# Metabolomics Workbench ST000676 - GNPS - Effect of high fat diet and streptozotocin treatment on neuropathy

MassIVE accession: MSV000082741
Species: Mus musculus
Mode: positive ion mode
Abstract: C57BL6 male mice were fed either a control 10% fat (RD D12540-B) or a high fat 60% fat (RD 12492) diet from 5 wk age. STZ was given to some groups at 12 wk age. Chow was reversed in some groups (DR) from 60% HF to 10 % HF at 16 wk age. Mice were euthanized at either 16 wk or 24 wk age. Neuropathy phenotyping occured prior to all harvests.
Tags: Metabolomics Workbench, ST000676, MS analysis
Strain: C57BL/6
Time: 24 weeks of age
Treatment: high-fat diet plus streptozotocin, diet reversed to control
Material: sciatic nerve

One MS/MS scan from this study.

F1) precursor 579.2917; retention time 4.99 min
301.1399 (int. 100) <C16H22NaO4+> | 579.2926 (int. 22) <C32H44NaO8+ (precursor)>
Ion formula C32H44NaO8+; adduct and structure open.
